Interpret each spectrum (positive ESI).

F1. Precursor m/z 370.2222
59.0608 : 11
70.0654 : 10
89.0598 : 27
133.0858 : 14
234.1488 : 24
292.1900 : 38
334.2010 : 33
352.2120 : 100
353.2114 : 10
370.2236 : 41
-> Fragment formulas: 352.2120 C19H30NO5+, 334.2010 C19H28NO4+, 292.1900 C17H26NO3+, 89.0598 C4H9O2+. Composition C19H32NO6+; not identified further. Estimated probability 0.90. It comes off at 2.6 min.

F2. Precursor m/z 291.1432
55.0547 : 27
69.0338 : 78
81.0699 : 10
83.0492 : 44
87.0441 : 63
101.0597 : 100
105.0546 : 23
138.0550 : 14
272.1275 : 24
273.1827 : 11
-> Likely formula C13H22O7 ([M+H]+, ion C13H23O7+). Estimated probability 0.93. It comes off at 2.5 min.

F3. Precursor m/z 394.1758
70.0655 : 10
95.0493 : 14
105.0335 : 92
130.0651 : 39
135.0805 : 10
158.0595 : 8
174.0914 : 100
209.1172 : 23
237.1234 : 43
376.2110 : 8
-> Likely formula C22H23N3O4 ([M+H]+, ion C22H24N3O4+). Estimated probability 0.93. It comes off at 2.8 min.
Ranked candidates for C22H23N3O4 [M+H]+: O=C(Cc1c[nH]c2ccccc12)NC(CCCNC(=O)c1ccccc1)C(=O)O (in silico) 0.12 | O=C(Cc1c[nH]c2ccccc12)NCCCC(NC(=O)c1ccccc1)C(=O)O (in silico) 0.07 | other 0.81

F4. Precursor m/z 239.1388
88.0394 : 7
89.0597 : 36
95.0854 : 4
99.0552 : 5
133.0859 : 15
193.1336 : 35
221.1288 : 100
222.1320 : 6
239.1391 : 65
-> Fragments: 221.1288 C12H17N2O2+, 193.1336 C11H17N2O+, 99.0552 C4H7N2O+, 95.0854 C7H11+, 88.0394 C3H6NO2+. Likely formula C12H18N2O3 ([M+H]+, ion C12H19N2O3+). Estimated probability 0.72. It comes off at 2.5 min.

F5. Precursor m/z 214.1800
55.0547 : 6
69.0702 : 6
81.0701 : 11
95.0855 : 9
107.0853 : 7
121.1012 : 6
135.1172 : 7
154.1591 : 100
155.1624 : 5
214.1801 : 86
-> Composition C12H24NO2+; not identified further. Estimated probability 1.00. It comes off at 2.4 min.
Ranked candidates for C12H23NO2 [M+H]+: 3-aminododec-6-enoic acid, CCCCCC=CCCC(N)CC(=O)O 0.31 | other 0.69

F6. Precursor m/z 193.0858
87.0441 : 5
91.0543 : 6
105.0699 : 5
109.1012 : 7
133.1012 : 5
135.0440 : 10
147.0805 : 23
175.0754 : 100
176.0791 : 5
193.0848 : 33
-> Likely formula C11H12O3 ([M+H]+, ion C11H13O3+). Estimated probability 0.94. It comes off at 2.5 min.
Ranked candidates for C11H12O3 [M+H]+: 5-Methylmellein, Cc1ccc(O)c2c1CC(C)OC2=O 0.13 | 8-methoxy-3-methyl-3,4-dihydro-1H-2-benzopyran-1-one, COc1cccc2c1C(=O)OC(C)C2 0.13 | 8-hydroxy-3,7-dimethyl-3,4-dihydroisochromen-1-one, Cc1ccc2c(c1O)C(=O)OC(C)C2 0.05 | 8-hydroxy-3,6-dimethyl-3,4-dihydroisochromen-1-one, Cc1cc(O)c2c(c1)CC(C)OC2=O 0.05 | other 0.64

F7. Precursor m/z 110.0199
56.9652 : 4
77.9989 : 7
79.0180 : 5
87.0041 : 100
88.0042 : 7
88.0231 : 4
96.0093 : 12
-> Not annotated. It comes off at 2.5 min.

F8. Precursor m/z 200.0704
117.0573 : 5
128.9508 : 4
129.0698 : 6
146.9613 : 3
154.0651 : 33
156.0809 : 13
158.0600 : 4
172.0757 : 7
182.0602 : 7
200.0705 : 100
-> Composition C12H10NO2+; not identified further. Estimated probability 1.00. It comes off at 2.7 min.

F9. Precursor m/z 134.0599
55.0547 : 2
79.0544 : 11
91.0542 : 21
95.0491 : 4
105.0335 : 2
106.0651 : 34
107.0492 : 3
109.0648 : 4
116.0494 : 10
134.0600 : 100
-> Assigned ions: 116.0494 C8H6N+, 107.0492 C7H7O+, 106.0651 C7H8N+, 95.0491 C6H7O+, 91.0542 C7H7+, 79.0544 C6H7+. Composition C8H8NO+; not identified further. Estimated probability 1.00. It comes off at 2.4 min.
Ranked candidates: Isoindolin-1-one, OC1=NCc2ccccc21 as [M+H]+ 0.24 | 2-Oxindole, O=C1Cc2ccccc2N1 as [M+H]+ 0.07 | N-Methylanthranilic Acid, CNc1ccccc1C(=O)O as [M+H-H2O]+ 0.05 | other 0.64

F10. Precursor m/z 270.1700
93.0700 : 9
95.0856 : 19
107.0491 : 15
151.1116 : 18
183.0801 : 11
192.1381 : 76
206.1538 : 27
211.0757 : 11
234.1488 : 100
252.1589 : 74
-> Peaks explained: 252.1589 C14H22NO3+, 234.1488 C14H20NO2+, 206.1538 C13H20NO+, 192.1381 C12H18NO+. Likely formula C14H23NO4 ([M+H]+, ion C14H24NO4+). Estimated probability 0.74. It comes off at 2.6 min.

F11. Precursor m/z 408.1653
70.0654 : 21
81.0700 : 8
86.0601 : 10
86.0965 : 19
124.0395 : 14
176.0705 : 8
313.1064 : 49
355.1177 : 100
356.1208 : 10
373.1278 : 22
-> Composition C20H26NO8+; not identified further. Estimated probability 0.92. It comes off at 2.5 min.

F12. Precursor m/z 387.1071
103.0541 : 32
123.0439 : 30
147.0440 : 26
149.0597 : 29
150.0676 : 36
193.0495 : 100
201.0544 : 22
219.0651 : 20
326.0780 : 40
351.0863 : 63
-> Main product ions: 351.0863 C20H15O6+, 193.0495 C10H9O4+, 103.0541 C8H7+. Likely formula C20H18O8 ([M+H]+, ion C20H19O8+). Estimated probability 0.96. It comes off at 2.7 min.
Ranked candidates for C20H18O8 [M+H]+: DCA-CC, COc1cc(C2Oc3c(OC)cc(C=CC(=O)O)cc3C2C(=O)O)ccc1O 0.09 | COc1cc(C=CC(=O)O)ccc1Oc1cc(C=CC(=O)O)cc(OC)c1O 0.04 | other 0.87

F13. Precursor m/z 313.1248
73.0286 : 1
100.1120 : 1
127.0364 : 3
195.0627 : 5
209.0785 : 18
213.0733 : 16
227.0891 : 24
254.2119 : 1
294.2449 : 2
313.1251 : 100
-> Likely formula C13H22O7 ([M+Na]+, ion C13H22NaO7+). Estimated probability 0.96. It comes off at 2.5 min.
Ranked candidates for C13H22O7 [M+Na]+: COC(=O)CC(C)OC(=O)CC(C)OC(=O)CC(C)O 0.13 | other 0.87

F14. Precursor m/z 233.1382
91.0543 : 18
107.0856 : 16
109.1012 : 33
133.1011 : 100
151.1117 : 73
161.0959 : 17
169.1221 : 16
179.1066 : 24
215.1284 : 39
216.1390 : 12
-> Fragments: 215.1284 C11H19O4+, 179.1066 C11H15O2+, 151.1117 C10H15O+, 133.1011 C10H13+, 109.1012 C8H13+, 91.0543 C7H7+. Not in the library, but it fragments like Hydroxysebacic acid (O=C(O)CCCCCCC(O)CC(=O)O) offset by +14.0157 = +CH2. So [M+H]+ of C11H20O5. The link is tentative. It comes off at 2.3 min.

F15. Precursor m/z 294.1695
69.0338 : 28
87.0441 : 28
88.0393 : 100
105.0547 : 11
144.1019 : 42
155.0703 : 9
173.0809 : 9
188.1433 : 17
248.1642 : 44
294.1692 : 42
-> Composition C16H24NO4+; not identified further. Likely class: Carboxylic acids and derivatives. Estimated probability 0.99. It comes off at 2.3 min.

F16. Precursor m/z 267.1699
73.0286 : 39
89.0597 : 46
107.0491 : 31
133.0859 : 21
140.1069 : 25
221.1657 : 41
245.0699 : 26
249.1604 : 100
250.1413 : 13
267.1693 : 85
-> Composition C14H23N2O3+; not identified further. Estimated probability 0.98. It comes off at 2.6 min.

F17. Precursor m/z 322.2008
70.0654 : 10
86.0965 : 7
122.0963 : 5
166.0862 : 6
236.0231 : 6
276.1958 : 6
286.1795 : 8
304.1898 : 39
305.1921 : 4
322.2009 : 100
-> Fragments: 304.1898 C18H26NO3+, 286.1795 C18H24NO2+, 70.0654 C4H8N+. Likely formula C18H27NO4 ([M+H]+, ion C18H28NO4+). Estimated probability 0.84. It comes off at 2.2 min.

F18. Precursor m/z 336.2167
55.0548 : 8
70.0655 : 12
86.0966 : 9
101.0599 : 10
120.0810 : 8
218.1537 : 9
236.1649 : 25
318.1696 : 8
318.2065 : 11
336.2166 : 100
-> Fragments: 318.2065 C19H28NO3+, 236.1649 C14H22NO2+, 70.0655 C4H8N+. Best ion formula, uncertain: C19H30NO4+. Estimated probability 0.85. It comes off at 2.3 min.

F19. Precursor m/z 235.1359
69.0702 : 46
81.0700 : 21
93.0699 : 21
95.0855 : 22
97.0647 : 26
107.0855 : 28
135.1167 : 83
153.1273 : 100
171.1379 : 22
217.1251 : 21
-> Likely formula C11H22O3S ([M+H]+, ion C11H23O3S+). Estimated probability 0.78. It comes off at 2.8 min.

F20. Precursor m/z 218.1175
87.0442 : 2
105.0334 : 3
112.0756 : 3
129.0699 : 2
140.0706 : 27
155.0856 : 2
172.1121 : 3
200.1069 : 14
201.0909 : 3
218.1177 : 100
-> Fragment formulas: 200.1069 C13H14NO+, 140.0706 C7H10NO2+, 105.0334 C7H5O+. Likely formula C13H15NO2 ([M+H]+, ion C13H16NO2+). Estimated probability 0.97. It comes off at 2.6 min.
Ranked candidates for C13H15NO2 [M+H]+: 3-benzoylazepan-2-one, O=C1NCCCCC1C(=O)c1ccccc1 0.35 | 3-phenacylpiperidin-2-one, O=C(CC1CCCNC1=O)c1ccccc1 (in silico) 0.04 | other 0.61

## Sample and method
Source given for the study: environmental samples
Instrument: Q Exactive
Preparation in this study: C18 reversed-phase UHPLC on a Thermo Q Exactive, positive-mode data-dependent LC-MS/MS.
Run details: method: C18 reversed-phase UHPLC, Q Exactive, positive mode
Study: EMP 500 Metabolomics
